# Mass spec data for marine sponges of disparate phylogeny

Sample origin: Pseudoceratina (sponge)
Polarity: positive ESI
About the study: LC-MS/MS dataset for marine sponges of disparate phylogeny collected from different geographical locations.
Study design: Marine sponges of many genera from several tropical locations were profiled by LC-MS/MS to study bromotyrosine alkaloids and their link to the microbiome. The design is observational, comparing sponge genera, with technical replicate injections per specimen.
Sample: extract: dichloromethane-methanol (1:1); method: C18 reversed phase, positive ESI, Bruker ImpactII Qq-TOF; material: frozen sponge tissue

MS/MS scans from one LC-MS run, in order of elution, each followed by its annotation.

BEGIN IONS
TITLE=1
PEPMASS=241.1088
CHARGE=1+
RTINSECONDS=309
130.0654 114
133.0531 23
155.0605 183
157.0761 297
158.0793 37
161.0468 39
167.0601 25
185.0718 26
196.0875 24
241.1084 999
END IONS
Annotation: Ion C13H13N4O+, likely [M+H]+ of C13H12N4O; structure open.
Annotated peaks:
  130.0654: C9H8N+
  155.0605: C10H7N2+ (C3H6N2O lost)
  157.0761: C10H9N2+ (C3H4N2O lost)
  161.0468: C7H5N4O+ (C6H8 lost)
  167.0601: C11H7N2+ (C2H6N2O lost)
  185.0718: C11H9N2O+ (C2H4N2 lost)
  196.0875: C12H10N3+ (CH3NO lost)
  241.1084: C13H13N4O+ (precursor)
Ranked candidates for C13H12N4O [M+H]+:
  CN1C(=N)NC(=Cc2c[nH]c3ccccc23)C1=O, p=0.25
  CNc1nc(O)c(C=C2C=Nc3ccccc32)[nH]1, p=0.19
  5-isoquinolin-4-yl-2-methyliminoimidazolidin-4-one, CN=C1NC(=O)C(c2cncc3ccccc23)N1, p=0.07
  CN1C(=N)NC(=O)C1=Cc1c[nH]c2ccccc12, p=0.05
  not listed, p=0.44

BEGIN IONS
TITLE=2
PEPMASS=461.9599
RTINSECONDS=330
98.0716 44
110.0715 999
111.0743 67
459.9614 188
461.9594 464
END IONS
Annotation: No confident match or formula.

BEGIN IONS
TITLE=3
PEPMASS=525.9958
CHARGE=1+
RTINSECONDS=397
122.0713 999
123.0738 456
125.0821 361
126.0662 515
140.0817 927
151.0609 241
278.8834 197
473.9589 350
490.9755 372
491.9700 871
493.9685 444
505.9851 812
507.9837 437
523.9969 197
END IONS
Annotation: Formula only (level 4): C17H10BrF2N7O6, [M+H]+.
Annotated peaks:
  490.9755: C17H9BrFN6O6+ (H2FN lost)
  491.9700: C16H8BrFN7O6+ (CH3F lost)
  493.9685: C16H7BrF2N7O5+ (CH4O lost)
  505.9851: C17H10BrFN7O6+ (HF lost)
  507.9837: C17H9BrF2N7O5+ (H2O lost)

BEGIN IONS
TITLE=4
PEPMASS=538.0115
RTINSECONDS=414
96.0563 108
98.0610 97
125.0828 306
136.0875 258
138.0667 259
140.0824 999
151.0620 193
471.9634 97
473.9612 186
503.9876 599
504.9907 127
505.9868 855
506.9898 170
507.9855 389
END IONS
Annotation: Unassigned.

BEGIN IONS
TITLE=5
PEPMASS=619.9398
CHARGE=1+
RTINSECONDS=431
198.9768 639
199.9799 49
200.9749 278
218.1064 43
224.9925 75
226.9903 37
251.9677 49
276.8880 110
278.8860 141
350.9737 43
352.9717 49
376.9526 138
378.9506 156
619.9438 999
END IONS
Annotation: Ion C21H25Br3N3O4+, likely [M+H]+ of C21H24Br3N3O4; structure open. Likely class: Phenol ethers.
Annotated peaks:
  198.9768: C8H8BrO+
  200.9749: C4H10BrO4+
  224.9925: C10H10BrO+
  251.9677: C10H7BrNO2+
  350.9737: C11H17Br2N2O+
  619.9438: C21H25Br3N3O4+ (precursor)
Ranked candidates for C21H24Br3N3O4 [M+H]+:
  COc1ccc(CC(=NO)C(=O)NCCc2cc(Br)c(OCCCN)c(Br)c2)cc1Br, p=0.47
  COc1ccc(CC(=NO)C(=O)NCCCOc2c(Br)cc(CCN)cc2Br)cc1Br, p=0.18
  not listed, p=0.35

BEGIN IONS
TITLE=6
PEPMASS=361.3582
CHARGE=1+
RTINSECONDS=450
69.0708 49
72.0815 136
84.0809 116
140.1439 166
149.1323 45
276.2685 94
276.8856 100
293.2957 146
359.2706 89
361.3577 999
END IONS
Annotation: Ion C24H45N2+, likely [M+H]+ of C24H44N2; structure open.
Annotated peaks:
  69.0708: C5H9+
  72.0815: C4H10N+
  84.0809: C5H10N+
  140.1439: C9H18N+
  149.1323: C11H17+
  276.2685: C19H34N+ (C5H11N lost)
  293.2957: C19H37N2+ (C5H8 lost)
  361.3577: C24H45N2+ (precursor)

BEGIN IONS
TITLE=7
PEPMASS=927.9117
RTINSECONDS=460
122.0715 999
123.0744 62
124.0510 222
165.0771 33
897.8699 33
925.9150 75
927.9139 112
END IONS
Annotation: Not annotated.

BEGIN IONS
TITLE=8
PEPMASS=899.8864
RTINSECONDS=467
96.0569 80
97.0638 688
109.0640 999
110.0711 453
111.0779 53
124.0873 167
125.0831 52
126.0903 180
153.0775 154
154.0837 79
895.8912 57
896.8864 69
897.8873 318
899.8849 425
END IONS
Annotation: Not annotated.

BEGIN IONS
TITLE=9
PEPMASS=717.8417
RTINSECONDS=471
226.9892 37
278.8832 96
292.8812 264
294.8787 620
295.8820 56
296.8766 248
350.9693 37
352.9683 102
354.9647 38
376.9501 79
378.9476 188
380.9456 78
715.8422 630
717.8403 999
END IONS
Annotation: Unassigned.

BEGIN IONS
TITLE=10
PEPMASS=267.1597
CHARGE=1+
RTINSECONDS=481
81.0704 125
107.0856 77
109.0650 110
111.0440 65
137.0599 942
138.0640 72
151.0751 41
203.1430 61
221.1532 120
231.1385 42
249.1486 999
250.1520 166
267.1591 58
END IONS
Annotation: Ion formula C15H23O4+; adduct and structure open.
Annotated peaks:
  81.0704: C6H9+
  107.0856: C8H11+
  109.0650: C7H9O+
  111.0440: C6H7O2+
  137.0599: C8H9O2+
  151.0751: C9H11O2+
  203.1430: C14H19O+ (CH2O2 + H2O lost)
  221.1532: C14H21O2+ (CH2O2 lost)
  231.1385: C15H19O2+ (2 H2O lost)
  249.1486: C15H21O3+ (H2O lost)
  267.1591: C15H23O4+ (precursor)

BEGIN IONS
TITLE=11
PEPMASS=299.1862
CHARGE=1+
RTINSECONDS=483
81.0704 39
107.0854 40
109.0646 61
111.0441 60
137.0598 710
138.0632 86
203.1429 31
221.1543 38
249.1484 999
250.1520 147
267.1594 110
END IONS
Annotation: Ion C16H27O5+, likely [M+H]+ of C16H26O5; structure open.
Annotated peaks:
  107.0854: C8H11+
  109.0646: C7H9O+
  111.0441: C6H7O2+
  137.0598: C8H9O2+
  249.1484: C15H21O3+ (CH6O2 lost)
  267.1594: C15H23O4+ (CH4O lost)
Ranked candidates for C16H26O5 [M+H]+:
  9-(2-methoxy-3,4-dimethyl-5-oxofuran-2-yl)nonanoic acid, COC1(CCCCCCCCC(=O)O)OC(=O)C(C)=C1C (in silico), p=0.13
  not listed, p=0.87

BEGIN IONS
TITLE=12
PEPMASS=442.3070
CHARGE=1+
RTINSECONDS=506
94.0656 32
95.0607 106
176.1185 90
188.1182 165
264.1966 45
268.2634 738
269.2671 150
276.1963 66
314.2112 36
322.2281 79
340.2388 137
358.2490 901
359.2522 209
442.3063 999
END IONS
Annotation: Ion formula C26H40N3O3+; adduct and structure open.
Annotated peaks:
  95.0607: C5H7N2+
  176.1185: C10H14N3+
  188.1182: C11H14N3+
  264.1966: C16H26NO2+
  268.2634: C17H34NO+
  276.1963: C17H26NO2+
  322.2281: C21H28N3+
  340.2388: C21H30N3O+
  358.2490: C21H32N3O2+ (C5H8O lost)
  442.3063: C26H40N3O3+ (precursor)

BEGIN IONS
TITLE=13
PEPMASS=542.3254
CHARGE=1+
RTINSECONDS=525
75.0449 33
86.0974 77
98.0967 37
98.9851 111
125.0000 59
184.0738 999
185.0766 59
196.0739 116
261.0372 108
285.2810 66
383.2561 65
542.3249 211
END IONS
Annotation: Ion formula C28H49NO7P+; adduct and structure open. Likely class: Glycerophospholipids.
Annotated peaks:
  86.0974: C5H12N+
  98.9851: H4O4P+
  125.0000: C2H6O4P+
  184.0738: C5H15NO4P+
  196.0739: C6H15NO4P+
  285.2810: C18H37O2+
  542.3249: C28H49NO7P+ (precursor)

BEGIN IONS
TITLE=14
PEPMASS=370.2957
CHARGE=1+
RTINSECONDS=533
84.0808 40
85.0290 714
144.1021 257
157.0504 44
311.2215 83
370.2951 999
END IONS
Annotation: CAR 14:1, C21H39NO4, [M+H]+; acylcarnitine by its class-specific fragments.
Annotated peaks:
  84.0808: C5H10N+
  85.0290: C4H5O2+
  144.1021: C7H14NO2+
  157.0504: C7H9O4+
  311.2215: C18H31O4+ (C3H9N lost)
  370.2951: C21H40NO4+ (precursor)

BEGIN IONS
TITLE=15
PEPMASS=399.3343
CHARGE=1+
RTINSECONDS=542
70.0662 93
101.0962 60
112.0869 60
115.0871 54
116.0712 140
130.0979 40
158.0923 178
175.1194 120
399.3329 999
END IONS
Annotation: Ion C21H43N4O3+, likely [M+H]+ of C21H42N4O3; structure open.
Annotated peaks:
  70.0662: C4H8N+
  101.0962: C6H13O+
  112.0869: C5H10N3+
  115.0871: C5H11N2O+
  116.0712: C5H10NO2+
  130.0979: C5H12N3O+
  158.0923: C6H12N3O2+
  175.1194: C6H15N4O2+
  399.3329: C21H43N4O3+ (precursor)

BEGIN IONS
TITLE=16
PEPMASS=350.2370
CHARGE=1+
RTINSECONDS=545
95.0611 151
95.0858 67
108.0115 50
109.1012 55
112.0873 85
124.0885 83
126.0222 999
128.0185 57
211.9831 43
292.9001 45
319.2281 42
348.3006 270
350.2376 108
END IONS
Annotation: Ion C17H36NO4S+, likely [M+H]+ of C17H35NO4S; structure open. Likely class: Fatty Acyls.
Annotated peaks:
  95.0858: C7H11+
  108.0115: C2H6NO2S+
  109.1012: C8H13+
  126.0222: C2H8NO3S+
  350.2376: C17H36NO4S+ (precursor)
Ranked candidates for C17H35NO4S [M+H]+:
  2-(pentadecanoylamino)ethanesulfonic acid, CCCCCCCCCCCCCCC(=O)NCCS(=O)(=O)O (in silico), p=0.11
  not listed, p=0.89

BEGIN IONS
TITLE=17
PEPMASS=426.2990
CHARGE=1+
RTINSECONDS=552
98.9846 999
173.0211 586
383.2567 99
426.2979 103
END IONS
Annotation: Ion formula C20H45NO6P+; adduct and structure open. Likely class: Glycerophospholipids.
Annotated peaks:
  98.9846: H4O4P+
  173.0211: C3H10O6P+
  383.2567: C18H40O6P+ (C2H5N lost)
  426.2979: C20H45NO6P+ (precursor)

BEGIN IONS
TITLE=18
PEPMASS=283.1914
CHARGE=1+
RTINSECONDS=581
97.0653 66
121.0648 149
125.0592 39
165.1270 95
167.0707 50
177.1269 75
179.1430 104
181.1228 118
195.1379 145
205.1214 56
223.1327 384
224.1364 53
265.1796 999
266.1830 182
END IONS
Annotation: Ion C16H27O4+, likely [M+H]+ of C16H26O4; structure open.
Annotated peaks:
  97.0653: C6H9O+
  121.0648: C8H9O+
  165.1270: C11H17O+
  167.0707: C9H11O3+
  177.1269: C12H17O+
  179.1430: C12H19O+
  181.1228: C11H17O2+
  195.1379: C12H19O2+ (C4H8O2 lost)
  205.1214: C13H17O2+ (C3H10O2 lost)
  223.1327: C13H19O3+ (C3H8O lost)
  265.1796: C16H25O3+ (H2O lost)

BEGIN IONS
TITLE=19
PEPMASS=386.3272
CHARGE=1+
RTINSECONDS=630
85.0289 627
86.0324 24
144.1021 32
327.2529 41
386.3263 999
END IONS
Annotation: Fragments are those of a acylcarnitine. Mass fits CAR 15:0, C22H43NO4, as [M+H]+.
Annotated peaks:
  85.0289: C4H5O2+
  144.1021: C7H14NO2+
  327.2529: C19H35O4+ (C3H9N lost)
  386.3263: C22H44NO4+ (precursor)

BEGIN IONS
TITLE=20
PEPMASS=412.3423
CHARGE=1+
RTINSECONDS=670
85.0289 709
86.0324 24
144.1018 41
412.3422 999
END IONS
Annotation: [M+H]+ of CAR 17:1, C24H45NO4 (rule-based lipid annotation).
Annotated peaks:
  85.0289: C4H5O2+
  144.1018: C7H14NO2+
  412.3422: C24H46NO4+ (precursor)
